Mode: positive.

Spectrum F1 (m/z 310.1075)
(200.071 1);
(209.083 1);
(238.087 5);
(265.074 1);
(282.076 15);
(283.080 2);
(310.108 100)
Tentative composition C18H16NO4+. Retention 2.3 min.
Peak assignments: 310.108 precursor | 282.076 C16H12NO4+ loss of C2H4 | 238.087 C15H12NO2+ loss of C3H4O2

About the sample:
Instrument: Q Exactive
Run type: pooled QC
Method: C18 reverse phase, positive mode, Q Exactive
Dataset: Populus trees 153 microbial isolates
MassIVE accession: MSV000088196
